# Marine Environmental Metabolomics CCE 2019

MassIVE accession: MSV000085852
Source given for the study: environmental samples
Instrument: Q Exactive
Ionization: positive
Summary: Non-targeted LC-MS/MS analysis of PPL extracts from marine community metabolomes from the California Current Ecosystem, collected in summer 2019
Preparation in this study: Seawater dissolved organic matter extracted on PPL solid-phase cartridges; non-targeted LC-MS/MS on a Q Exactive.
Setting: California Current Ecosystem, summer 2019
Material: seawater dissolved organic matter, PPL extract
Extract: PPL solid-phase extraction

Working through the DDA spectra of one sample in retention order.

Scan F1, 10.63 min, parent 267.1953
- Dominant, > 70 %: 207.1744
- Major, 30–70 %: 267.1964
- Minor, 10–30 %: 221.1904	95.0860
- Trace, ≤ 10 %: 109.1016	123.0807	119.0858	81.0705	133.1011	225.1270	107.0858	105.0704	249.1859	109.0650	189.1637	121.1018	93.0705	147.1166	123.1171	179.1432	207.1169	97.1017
C16H27O3+; most likely C16H26O3 as [M+H]+. No structure assigned.
Candidates for C16H26O3 [M+H]+, with the chance of each: CCCCCCCc1oc(CCC(=O)O)c(C)c1C (in silico): 0.13; CCCCCCc1oc(CCCC(=O)O)c(C)c1C (in silico): 0.03; something else: 0.84
Peak assignments: 267.1964 C16H27O3+ precursor; 249.1859 C16H25O2+ loss of H2O; 221.1904 C15H25O+ loss of CH2O2; 207.1744 C14H23O+ loss of C2H4O2; 189.1637 C14H21+ loss of C2H6O3; 133.1011 C10H13+ loss of C6H14O3; 123.0807 C8H11O+ loss of C8H16O2; 121.1018 C9H13+ loss of C7H14O3; 119.0858 C9H11+ loss of C7H16O3; 109.1016 C8H13+ loss of C8H14O3; 109.0650 C7H9O+ loss of C9H18O2; 107.0858 C8H11+ loss of C8H16O3; 105.0704 C8H9+ loss of C8H18O3; 95.0860 C7H11+ loss of C9H16O3; 93.0705 C7H9+ loss of C9H18O3; 81.0705 C6H9+ loss of C10H18O3

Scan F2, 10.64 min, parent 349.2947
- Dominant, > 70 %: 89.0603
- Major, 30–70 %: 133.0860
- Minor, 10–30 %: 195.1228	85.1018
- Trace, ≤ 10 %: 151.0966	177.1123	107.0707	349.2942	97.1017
C19H41O5+; most likely C19H40O5 as [M+H]+. No structure assigned.
Candidates for C19H40O5 [M+H]+, with the chance of each: 2-[2-[2-(2-undecoxyethoxy)ethoxy]ethoxy]ethanol, CCCCCCCCCCCOCCOCCOCCOCCO: 0.43; 2-[2-[2-[2-(3-methyldecoxy)ethoxy]ethoxy]ethoxy]ethanol, CCCCCCCC(C)CCOCCOCCOCCOCCO: 0.06; 2-[2-[2-[2-(2-methyldecoxy)ethoxy]ethoxy]ethoxy]ethanol, CCCCCCCCC(C)COCCOCCOCCOCCO: 0.05; 2-[2-[2-[2-(9-methyldecoxy)ethoxy]ethoxy]ethoxy]ethanol, CC(C)CCCCCCCCOCCOCCOCCOCCO: 0.04; 2-[2-[2-[2-(4-methyldecoxy)ethoxy]ethoxy]ethoxy]ethanol, CCCCCCC(C)CCCOCCOCCOCCOCCO: 0.03; something else: 0.39
Peak assignments: 349.2942 C19H41O5+ precursor; 195.1228 C8H19O5+ loss of C11H22; 151.0966 C6H15O4+ loss of C13H26O; 107.0707 C4H11O3+; 85.1018 C6H13+

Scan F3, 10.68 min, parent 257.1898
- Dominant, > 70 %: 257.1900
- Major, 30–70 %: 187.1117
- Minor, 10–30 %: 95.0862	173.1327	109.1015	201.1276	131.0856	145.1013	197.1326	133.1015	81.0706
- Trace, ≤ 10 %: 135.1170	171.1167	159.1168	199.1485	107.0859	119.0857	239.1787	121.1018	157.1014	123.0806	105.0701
The ion is C18H25O+.
Peak assignments: 257.1900 C18H25O+ precursor; 201.1276 C14H17O+ loss of C4H8; 199.1485 C15H19+ loss of C3H6O; 197.1326 C15H17+ loss of C3H8O; 187.1117 C13H15O+ loss of C5H10; 173.1327 C13H17+ loss of C5H8O; 171.1167 C13H15+ loss of C5H10O; 159.1168 C12H15+ loss of C6H10O; 157.1014 C12H13+ loss of C6H12O; 145.1013 C11H13+ loss of C7H12O; 135.1170 C10H15+ loss of C8H10O; 133.1015 C10H13+ loss of C8H12O; 131.0856 C10H11+ loss of C8H14O; 123.0806 C8H11O+ loss of C10H14; 121.1018 C9H13+ loss of C9H12O; 119.0857 C9H11+ loss of C9H14O; 109.1015 C8H13+ loss of C10H12O; 107.0859 C8H11+ loss of C10H14O; 105.0701 C8H9+ loss of C10H16O; 95.0862 C7H11+ loss of C11H14O; 81.0706 C6H9+ loss of C12H16O

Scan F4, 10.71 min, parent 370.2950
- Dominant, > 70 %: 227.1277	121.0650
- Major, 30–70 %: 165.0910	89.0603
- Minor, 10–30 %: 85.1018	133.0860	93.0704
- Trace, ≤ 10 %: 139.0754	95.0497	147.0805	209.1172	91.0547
C21H40NO4+; most likely C21H36O4 as [M+NH4]+. No structure assigned.
Candidates for C21H36O4 [M+NH4]+, with the chance of each: CCCCCCC(C)(C)c1ccc(OCCOCCOCCO)cc1: 0.29; something else: 0.71
Peak assignments: 227.1277 C12H19O4+ loss of C9H21N; 165.0910 C10H13O2+; 147.0805 C10H11O+; 139.0754 C8H11O2+; 121.0650 C8H9O+; 95.0497 C6H7O+; 93.0704 C7H9+; 85.1018 C6H13+

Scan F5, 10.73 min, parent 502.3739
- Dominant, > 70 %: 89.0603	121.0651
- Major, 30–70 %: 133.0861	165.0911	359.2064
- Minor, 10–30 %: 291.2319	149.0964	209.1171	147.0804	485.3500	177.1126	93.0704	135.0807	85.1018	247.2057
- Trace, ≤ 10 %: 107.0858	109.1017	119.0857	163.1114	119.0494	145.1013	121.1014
The ion is C27H52NO7+. Class: Benzene and substituted derivatives.
Peak assignments: 485.3500 C27H49O7+ loss of NH3; 359.2064 C18H31O7+ loss of C9H21N; 247.2057 C17H27O+; 209.1171 C12H17O3+; 165.0911 C10H13O2+; 163.1114 C11H15O+; 149.0964 C10H13O+; 147.0804 C10H11O+; 145.1013 C11H13+; 135.0807 C9H11O+; 121.1014 C9H13+; 121.0651 C8H9O+; 119.0857 C9H11+; 119.0494 C8H7O+; 109.1017 C8H13+; 107.0858 C8H11+; 93.0704 C7H9+; 85.1018 C6H13+
